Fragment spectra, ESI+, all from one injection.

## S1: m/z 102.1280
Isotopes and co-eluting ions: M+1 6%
58.066 44 C3H8N+
60.081 399 C3H10N+
72.081 12
74.060 39
74.097 137 C4H12N+
102.128 999 precursor
Composition C6H16N+; not identified further. Likely class: Organonitrogen compounds. It comes off at 207 s. CE 30.

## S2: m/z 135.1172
93.070 635 C7H9+
107.086 999 C8H11+
120.116 111
135.118 278 precursor
Composition C10H15+; not identified further. It comes off at 207 s. CE 30.

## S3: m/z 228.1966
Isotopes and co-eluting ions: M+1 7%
67.055 310 C5H7+
69.070 234 C5H9+
81.070 460 C6H9+
83.086 464 C6H11+
95.086 999 C7H11+
97.102 279 C7H13+
109.102 693 C8H13+
119.086 167 C9H11+
133.101 218 C10H13+
141.001 323
151.149 162 C11H19+
175.148 897 C13H19+
193.159 439 C13H21O+
228.196 212 precursor
Composition C13H26NO2+; not identified further. Likely class: Fatty Acyls. It comes off at 207 s. CE 30.

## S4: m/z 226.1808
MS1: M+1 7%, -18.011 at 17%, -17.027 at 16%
67.054 333 C5H7+
81.070 910 C6H9+
83.086 296 C6H11+
93.070 323 C7H9+
95.086 869 C7H11+
107.086 636 C8H11+
121.101 256 C9H13+
131.086 395 C10H11+
163.148 508 C12H19+
173.133 999 C13H17+
180.175 348 C12H22N+
191.143 348 C13H19O+
209.155 342 C13H21O2+
226.180 832 precursor
Composition C13H24NO2+; not identified further. It comes off at 207 s. CE 30.

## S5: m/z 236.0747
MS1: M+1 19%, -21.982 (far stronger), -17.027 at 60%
95.050 64 C6H7O+
102.090 61
138.917 66
141.001 254 C6H5O2S+
197.985 311
219.047 999 C12H11O2S+
Diphenylsulfone, O=S(=O)(c1ccccc1)c1ccccc1; C12H10O2S, [M+NH4]+. No standard was run. Likely class: Benzene and substituted derivatives. It comes off at 207 s. CE 30.
Possible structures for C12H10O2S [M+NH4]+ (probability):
  Diphenylsulfone, O=S(=O)(c1ccccc1)c1ccccc1, p=93%
  not listed, p=7%

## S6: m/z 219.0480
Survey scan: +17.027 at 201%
53.039 181 C4H5+
57.070 24
77.039 28
86.032 16
89.060 41
95.049 633 C6H7O+
101.096 22
105.045 183
107.070 21
141.001 892 C6H5O2S+
208.919 19
219.048 999 precursor
C12H11O2S+; most likely C12H10O2S as [M+H]+. No structure assigned. Likely class: Benzene and substituted derivatives. It comes off at 209 s. CE 30.
Possible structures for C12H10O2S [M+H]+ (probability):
  Diphenylsulfone, O=S(=O)(c1ccccc1)c1ccccc1, p=45%
  not listed, p=55%

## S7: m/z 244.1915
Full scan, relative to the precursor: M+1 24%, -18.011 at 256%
50.068 65
67.055 89 C5H7+
69.070 93 C5H9+
81.070 133 C6H9+
83.086 315 C6H11+
95.086 128 C7H11+
97.101 134 C7H13+
121.102 152 C9H13+
163.149 315 C12H19+
180.175 144 C12H22N+
181.160 373 C12H21O+
199.939 125
226.181 999 C13H24NO2+
C13H26NO3+; most likely C13H25NO3 as [M+H]+. No structure assigned. Likely class: Fatty Acyls. It comes off at 209 s. CE 30.
Possible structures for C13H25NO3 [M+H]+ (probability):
  12-formamidododecanoic acid, O=CNCCCCCCCCCCCC(=O)O, p=16%
  N-Undecanoylglycine, CCCCCCCCCCC(=O)NCC(=O)O, p=9%
  13-amino-13-oxotridecanoic acid, NC(=O)CCCCCCCCCCCC(=O)O (in silico), p=3%
  not listed, p=72%

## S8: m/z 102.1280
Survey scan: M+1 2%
58.066 49 C3H8N+
60.081 371 C3H10N+
74.060 14
74.097 98 C4H12N+
102.128 999 precursor
Composition C6H16N+; not identified further. Likely class: Organonitrogen compounds. It comes off at 210 s. CE 30.

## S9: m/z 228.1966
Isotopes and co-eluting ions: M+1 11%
55.055 225 C4H7+
67.054 313 C5H7+
81.070 467 C6H9+
83.086 528 C6H11+
95.086 999 C7H11+
97.101 377 C7H13+
109.102 838 C8H13+
133.101 227 C10H13+
141.001 305
151.149 188 C11H19+
175.148 902 C13H19+
193.159 481 C13H21O+
211.169 187
228.196 245 precursor
Composition C13H26NO2+; not identified further. Likely class: Fatty Acyls. It comes off at 210 s. CE 30.

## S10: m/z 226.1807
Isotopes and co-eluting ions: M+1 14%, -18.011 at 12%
67.054 428 C5H7+
81.070 999 C6H9+
83.086 411 C6H11+
93.070 298 C7H9+
95.086 942 C7H11+
97.101 265 C7H13+
107.086 524 C8H11+
131.086 406 C10H11+
163.148 448 C12H19+
173.133 932 C13H17+
180.176 385 C12H22N+
191.144 342 C13H19O+
209.154 391 C13H21O2+
226.180 927 precursor
Composition C13H24NO2+; not identified further. It comes off at 210 s. CE 30.

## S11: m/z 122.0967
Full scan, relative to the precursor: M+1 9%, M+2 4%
79.054 13 C6H7+
81.070 5 C6H9+
107.073 6 C7H9N+•
122.097 999 precursor
Composition C8H12N+; not identified further. It comes off at 212 s. CE 30.

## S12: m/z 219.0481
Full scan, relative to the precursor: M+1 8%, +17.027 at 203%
53.039 135 C4H5+
54.056 16
57.070 17
77.039 35
89.060 67
95.049 533 C6H7O+
101.096 25
105.045 208
121.967 17
141.001 908 C6H5O2S+
219.048 999 precursor
C12H11O2S+; most likely C12H10O2S as [M+H]+. No structure assigned. Likely class: Benzene and substituted derivatives. It comes off at 212 s. CE 30.
Possible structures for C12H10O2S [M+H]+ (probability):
  Diphenylsulfone, O=S(=O)(c1ccccc1)c1ccccc1, p=45%
  not listed, p=55%

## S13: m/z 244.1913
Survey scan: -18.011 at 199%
81.070 198 C6H9+
83.086 303 C6H11+
95.086 152 C7H11+
97.102 141 C7H13+
116.972 88
163.148 461 C12H19+
180.175 157 C12H22N+
181.159 350 C12H21O+
209.155 116 C13H21O2+
226.181 999 C13H24NO2+
Composition C13H26NO3+; not identified further. Likely class: Fatty Acyls. It comes off at 212 s. CE 30.

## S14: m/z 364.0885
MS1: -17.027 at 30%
157.864 42
171.029 507 C7H7O5+
177.040 97 C6H9O6+
301.293 46
315.035 410 C12H11O10+
333.046 999 C12H13O11+
347.061 151
C13H18NO11+; most likely C13H14O11 as [M+NH4]+. No structure assigned. It comes off at 213 s. CE 30.

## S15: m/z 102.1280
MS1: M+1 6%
53.003 14
58.065 45 C3H8N+
60.081 393 C3H10N+
72.081 13
74.060 21
74.097 118 C4H12N+
75.913 9
102.128 999 precursor
Composition C6H16N+; not identified further. Likely class: Organonitrogen compounds. It comes off at 213 s. CE 30.

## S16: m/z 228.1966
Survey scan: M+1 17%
67.054 239 C5H7+
69.070 195 C5H9+
81.070 380 C6H9+
83.086 462 C6H11+
95.086 999 C7H11+
97.102 341 C7H13+
109.102 710 C8H13+
119.085 158 C9H11+
133.101 225 C10H13+
141.001 233
175.149 785 C13H19+
193.160 372 C13H21O+
211.171 128 C13H23O2+
228.197 228 precursor
Composition C13H26NO2+; not identified further. Likely class: Fatty Acyls. It comes off at 213 s. CE 30.

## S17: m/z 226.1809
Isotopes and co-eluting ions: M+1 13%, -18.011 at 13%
67.054 278 C5H7+
81.070 999 C6H9+
83.086 320 C6H11+
93.070 409 C7H9+
95.086 794 C7H11+
107.086 661 C8H11+
131.086 314 C10H11+
149.133 270 C11H17+
163.148 364 C12H19+
173.133 864 C13H17+
180.176 317 C12H22N+
209.093 732
209.153 294 C13H21O2+
226.180 803 precursor
Composition C13H24NO2+; not identified further. It comes off at 214 s. CE 30.

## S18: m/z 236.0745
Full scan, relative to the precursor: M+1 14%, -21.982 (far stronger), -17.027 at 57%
121.878 61
134.020 62
141.001 277 C6H5O2S+
219.048 999 C12H11O2S+
Composition C12H14NO2S+; not identified further. It comes off at 214 s. CE 30.

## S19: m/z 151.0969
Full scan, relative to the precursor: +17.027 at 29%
55.989 17
63.070 21
89.060 999 C4H9O2+
91.070 79
92.073 125
98.931 20
151.097 28 precursor
C6H15O4+; most likely C6H14O4 as [M+H]+. No structure assigned. It comes off at 214 s. CE 30.
Possible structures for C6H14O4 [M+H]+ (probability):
  Triethylene glycol, OCCOCCOCCO, p=46%
  not listed, p=54%

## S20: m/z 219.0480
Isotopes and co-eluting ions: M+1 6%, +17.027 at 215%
53.039 197 C4H5+
57.070 34
77.039 33
80.902 18
89.060 40
95.049 673 C6H7O+
101.097 18
105.045 212
133.117 16
141.001 982 C6H5O2S+
170.042 17
219.048 999 precursor
C12H11O2S+; most likely C12H10O2S as [M+H]+. No structure assigned. Likely class: Benzene and substituted derivatives. It comes off at 215 s. CE 30.
Possible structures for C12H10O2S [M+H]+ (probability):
  Diphenylsulfone, O=S(=O)(c1ccccc1)c1ccccc1, p=45%
  not listed, p=55%

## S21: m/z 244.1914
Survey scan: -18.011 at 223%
81.070 152 C6H9+
83.085 153 C6H11+
95.086 106 C7H11+
97.065 87 C6H9O+
97.101 87 C7H13+
111.081 98 C7H11O+
134.903 77
160.976 85
163.148 380 C12H19+
180.175 121 C12H22N+
181.160 124 C12H21O+
199.942 286
226.181 999 C13H24NO2+
C13H26NO3+; most likely C13H25NO3 as [M+H]+. No structure assigned. Likely class: Fatty Acyls. It comes off at 215 s. CE 30.
Possible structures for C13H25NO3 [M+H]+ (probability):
  12-formamidododecanoic acid, O=CNCCCCCCCCCCCC(=O)O, p=16%
  N-Undecanoylglycine, CCCCCCCCCCC(=O)NCC(=O)O, p=9%
  13-amino-13-oxotridecanoic acid, NC(=O)CCCCCCCCCCCC(=O)O (in silico), p=3%
  not listed, p=72%

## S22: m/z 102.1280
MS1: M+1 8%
58.065 42 C3H8N+
60.081 378 C3H10N+
72.081 13
74.060 18
74.097 132 C4H12N+
102.128 999 precursor
Composition C6H16N+; not identified further. Likely class: Organonitrogen compounds. It comes off at 216 s. CE 30.

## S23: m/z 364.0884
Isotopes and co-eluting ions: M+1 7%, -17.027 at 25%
134.888 23
139.003 55
141.019 40
171.029 410 C7H7O5+
177.040 144 C6H9O6+
304.165 34
315.035 328 C12H11O10+
333.046 999 C12H13O11+
347.062 131 C13H15O11+
C13H18NO11+; most likely C13H14O11 as [M+NH4]+. No structure assigned. It comes off at 216 s. CE 30.

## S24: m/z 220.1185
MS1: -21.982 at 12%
72.045 53 C3H6NO+
85.065 51 C5H9O+
90.055 999 C3H8NO2+
95.049 53 C6H7O+
96.052 53
116.034 198 C4H6NO3+
124.076 62 C7H10NO+
141.000 44
142.004 72
142.051 43
178.072 149
184.097 225 C9H14NO3+
202.108 347 C9H16NO4+
220.118 446 precursor
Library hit: pantothenic acid; C9H17NO5; [M+H]+; CC(C)(CO)C(O)C(=O)NCCC(=O)O. A positional isomer or stereoisomer could give the same spectrum. Class: Organooxygen compounds. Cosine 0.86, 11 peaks. It comes off at 217 s. CE 30.

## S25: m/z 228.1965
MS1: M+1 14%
67.054 297 C5H7+
69.070 169 C5H9+
81.070 426 C6H9+
83.086 457 C6H11+
93.070 97 C7H9+
95.086 999 C7H11+
97.101 312 C7H13+
109.101 813 C8H13+
119.086 179 C9H11+
133.101 186 C10H13+
141.001 185
175.148 700 C13H19+
193.159 467 C13H21O+
228.197 194 precursor
Composition C13H26NO2+; not identified further. It comes off at 217 s. CE 30.

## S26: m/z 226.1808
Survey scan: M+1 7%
81.070 937 C6H9+
83.086 282 C6H11+
93.070 315 C7H9+
95.086 789 C7H11+
107.086 513 C8H11+
121.101 275 C9H13+
131.086 299 C10H11+
163.149 462 C12H19+
173.133 980 C13H17+
180.176 301 C12H22N+
191.144 317 C13H19O+
209.093 792
209.155 422 C13H21O2+
226.181 999 precursor
Composition C13H24NO2+; not identified further. Possibly an in-source product of S21. It comes off at 217 s. CE 30.

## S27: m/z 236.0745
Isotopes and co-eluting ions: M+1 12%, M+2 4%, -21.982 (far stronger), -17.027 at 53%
87.910 64
89.060 96
141.001 144 C6H5O2S+
148.075 75 C9H10NO+
149.961 65
161.059 62 C10H9O2+
162.976 72
198.763 64
219.049 999 C12H11O2S+
Composition C12H14NO2S+; not identified further. It comes off at 217 s. CE 30.

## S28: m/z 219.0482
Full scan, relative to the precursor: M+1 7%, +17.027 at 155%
53.039 197 C4H5+
72.107 19
89.060 42
95.049 622 C6H7O+
101.096 21
105.045 244
141.001 999 C6H5O2S+
183.791 19
219.048 981 precursor
C12H11O2S+; most likely C12H10O2S as [M+H]+. No structure assigned. Likely class: Benzene and substituted derivatives. It comes off at 218 s. CE 30.
Possible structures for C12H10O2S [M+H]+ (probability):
  Diphenylsulfone, O=S(=O)(c1ccccc1)c1ccccc1, p=45%
  not listed, p=55%

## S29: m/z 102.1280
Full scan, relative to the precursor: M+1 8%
58.065 72 C3H8N+
60.081 380 C3H10N+
72.081 10
74.060 13
74.097 129 C4H12N+
102.128 999 precursor
Composition C6H16N+; not identified further. Likely class: Organonitrogen compounds. It comes off at 219 s. CE 30.

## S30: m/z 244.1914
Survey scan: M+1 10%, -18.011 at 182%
81.070 88 C6H9+
83.086 327 C6H11+
90.912 91
95.086 123 C7H11+
97.102 226 C7H13+
111.081 109 C7H11O+
121.102 116 C9H13+
121.915 104
163.149 477 C12H19+
180.175 159 C12H22N+
181.159 168 C12H21O+
226.180 999 C13H24NO2+
C13H26NO3+; most likely C13H25NO3 as [M+H]+. No structure assigned. Likely class: Fatty Acyls. It comes off at 220 s. CE 30.
Possible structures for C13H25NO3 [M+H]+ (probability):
  12-formamidododecanoic acid, O=CNCCCCCCCCCCCC(=O)O, p=16%
  N-Undecanoylglycine, CCCCCCCCCCC(=O)NCC(=O)O, p=9%
  13-amino-13-oxotridecanoic acid, NC(=O)CCCCCCCCCCCC(=O)O (in silico), p=3%
  not listed, p=72%

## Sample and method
Species: Homo sapiens
Mass spectrometer: Thermo Q Exactive Plus Orbitrap
Sample metadata: time: time point 6; method: HILIC, positive mode; material: jejunum lumen supernatant; factor: Time point 6
Project: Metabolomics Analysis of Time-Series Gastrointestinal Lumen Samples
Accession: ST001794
